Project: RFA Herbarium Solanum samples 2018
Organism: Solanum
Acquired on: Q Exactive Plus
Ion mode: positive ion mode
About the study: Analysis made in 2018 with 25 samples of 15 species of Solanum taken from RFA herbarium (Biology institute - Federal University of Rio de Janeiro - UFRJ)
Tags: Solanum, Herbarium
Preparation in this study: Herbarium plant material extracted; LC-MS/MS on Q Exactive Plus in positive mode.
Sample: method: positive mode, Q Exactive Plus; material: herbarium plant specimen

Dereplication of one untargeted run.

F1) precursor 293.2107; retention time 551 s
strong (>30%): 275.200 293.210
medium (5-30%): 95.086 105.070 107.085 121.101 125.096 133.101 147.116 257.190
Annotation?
The ion is C18H29O3+.
Assigned peaks: 95.086 = C7H11+; 105.070 = C8H9+; 107.085 = C8H11+; 121.101 = C9H13+; 125.096 = C8H13O+; 133.101 = C10H13+; 147.116 = C11H15+; 257.190 = C18H25O+ (2 H2O lost); 275.200 = C18H27O2+ (H2O lost); 293.210 = C18H29O3+ precursor

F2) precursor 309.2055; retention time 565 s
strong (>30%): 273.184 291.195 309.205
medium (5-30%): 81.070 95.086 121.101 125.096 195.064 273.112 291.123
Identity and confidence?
The ion is C18H29O4+.
Assigned peaks: 81.070 = C6H9+; 95.086 = C7H11+; 121.101 = C9H13+; 125.096 = C8H13O+; 195.064 = C10H11O4+; 273.184 = C18H25O2+ (2 H2O lost); 291.195 = C18H27O3+ (H2O lost); 309.205 = C18H29O4+ precursor

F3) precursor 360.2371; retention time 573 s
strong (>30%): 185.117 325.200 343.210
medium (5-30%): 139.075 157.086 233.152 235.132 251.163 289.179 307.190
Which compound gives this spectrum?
C18H34NO6+; most likely C18H30O6 as [M+NH4]+. No structure assigned.
Assigned peaks: 139.075 = C8H11O2+; 157.086 = C8H13O3+; 185.117 = C10H17O3+; 251.163 = C15H23O3+; 289.179 = C18H25O3+ (H9NO3 lost); 307.190 = C18H27O4+ (2 H2O + NH3 lost); 325.200 = C18H29O5+ (H2O + NH3 lost); 343.210 = C18H31O6+ (NH3 lost)

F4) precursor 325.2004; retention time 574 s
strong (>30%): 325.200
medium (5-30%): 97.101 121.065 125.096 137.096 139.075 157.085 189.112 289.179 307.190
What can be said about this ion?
The ion is C18H29O5+.
Assigned peaks: 97.101 = C7H13+; 121.065 = C8H9O+; 125.096 = C8H13O+; 137.096 = C9H13O+; 139.075 = C8H11O2+; 157.085 = C8H13O3+; 189.112 = C9H17O4+; 289.179 = C18H25O3+ (2 H2O lost); 307.190 = C18H27O4+ (H2O lost); 325.200 = C18H29O5+ precursor

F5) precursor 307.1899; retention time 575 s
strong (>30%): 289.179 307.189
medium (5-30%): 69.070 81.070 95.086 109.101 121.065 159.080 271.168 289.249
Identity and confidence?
The ion is C18H27O4+.
Assigned peaks: 69.070 = C5H9+; 81.070 = C6H9+; 95.086 = C7H11+; 109.101 = C8H13+; 121.065 = C8H9O+; 159.080 = C11H11O+; 271.168 = C18H23O2+ (2 H2O lost); 289.179 = C18H25O3+ (H2O lost); 307.189 = C18H27O4+ precursor

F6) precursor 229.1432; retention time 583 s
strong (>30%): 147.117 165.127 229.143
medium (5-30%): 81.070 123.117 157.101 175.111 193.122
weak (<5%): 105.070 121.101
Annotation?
C12H20O4, [M+H]+: FA 12:2;O2 or an isomer (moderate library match).
Assigned peaks: 81.070 = C6H9+; 105.070 = C8H9+; 121.101 = C9H13+; 123.117 = C9H15+; 147.117 = C11H15+ (CH6O4 lost); 157.101 = C12H13+ (H8O4 lost); 165.127 = C11H17O+ (CH2O2 + H2O lost); 175.111 = C12H15O+ (3 H2O lost); 193.122 = C12H17O2+ (2 H2O lost); 229.143 = C12H21O4+ precursor

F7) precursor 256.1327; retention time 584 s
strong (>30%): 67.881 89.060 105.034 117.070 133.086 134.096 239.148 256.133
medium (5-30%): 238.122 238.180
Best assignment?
C16H18NO2+; most likely C16H17NO2 as [M+H]+. No structure assigned. Class: Benzene and substituted derivatives.
Candidates for C16H17NO2 [M+H]+, with the chance of each: N-Benzoyl-L-phenylalaninol, O=C(NC(CO)Cc1ccccc1)c1ccccc1, p=0.14; [(2S)-2-amino-3-phenylpropyl] benzoate, NC(COC(=O)c1ccccc1)Cc1ccccc1, p=0.05; other, p=0.81
Assigned peaks: 105.034 = C7H5O+; 117.070 = C9H9+; 134.096 = C9H12N+; 238.122 = C16H16NO+ (H2O lost); 256.133 = C16H18NO2+ precursor

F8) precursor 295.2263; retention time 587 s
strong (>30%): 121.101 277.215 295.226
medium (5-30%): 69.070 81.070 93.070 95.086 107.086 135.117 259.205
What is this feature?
The ion is C18H31O3+.
Assigned peaks: 69.070 = C5H9+; 81.070 = C6H9+; 93.070 = C7H9+; 95.086 = C7H11+; 107.086 = C8H11+; 121.101 = C9H13+; 135.117 = C10H15+; 259.205 = C18H27O+ (2 H2O lost); 277.215 = C18H29O2+ (H2O lost); 295.226 = C18H31O3+ precursor

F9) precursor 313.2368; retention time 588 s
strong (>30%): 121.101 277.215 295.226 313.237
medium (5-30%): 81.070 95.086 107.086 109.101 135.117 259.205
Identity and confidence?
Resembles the [M+H-H2O]+ spectrum of FA 18:2;O3 (m/z 311.2217); the precursor differs by +H2. Ion formula C18H33O4+. Probably two more hydrogens (a reduced form); the site is not known. The link is tentative.
Assigned peaks: 81.070 = C6H9+; 95.086 = C7H11+; 107.086 = C8H11+; 109.101 = C8H13+; 121.101 = C9H13+; 135.117 = C10H15+; 259.205 = C18H27O+ (3 H2O lost); 277.215 = C18H29O2+ (2 H2O lost); 295.226 = C18H31O3+ (H2O lost); 313.237 = C18H33O4+ precursor

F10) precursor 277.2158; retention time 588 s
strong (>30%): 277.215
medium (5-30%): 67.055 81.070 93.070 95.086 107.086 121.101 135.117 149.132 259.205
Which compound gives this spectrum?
The ion is C18H29O2+. Class: Fatty Acyls.
Assigned peaks: 67.055 = C5H7+; 81.070 = C6H9+; 93.070 = C7H9+; 95.086 = C7H11+; 107.086 = C8H11+; 121.101 = C9H13+; 135.117 = C10H15+; 149.132 = C11H17+; 259.205 = C18H27O+ (H2O lost); 277.215 = C18H29O2+ precursor

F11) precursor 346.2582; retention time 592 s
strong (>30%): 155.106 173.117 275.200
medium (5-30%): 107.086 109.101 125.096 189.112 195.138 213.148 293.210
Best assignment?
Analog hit: FA 18:1;O3 | [M+NH4]+ | delta -2.0157 | -H2. Formula C18H32O5, [M+NH4]+. The formula is firmer than the structure.
Assigned peaks: 107.086 = C8H11+; 109.101 = C8H13+; 125.096 = C8H13O+; 155.106 = C9H15O2+; 173.117 = C9H17O3+; 213.148 = C12H21O3+; 275.200 = C18H27O2+ (H9NO3 lost); 293.210 = C18H29O3+ (2 H2O + NH3 lost)

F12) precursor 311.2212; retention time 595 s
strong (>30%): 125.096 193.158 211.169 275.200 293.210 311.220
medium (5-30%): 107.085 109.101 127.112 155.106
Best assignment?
The ion is C18H31O4+.
Assigned peaks: 107.085 = C8H11+; 109.101 = C8H13+; 125.096 = C8H13O+; 127.112 = C8H15O+; 155.106 = C9H15O2+; 193.158 = C13H21O+; 211.169 = C13H23O2+; 275.200 = C18H27O2+ (2 H2O lost); 293.210 = C18H29O3+ (H2O lost); 311.220 = C18H31O4+ precursor
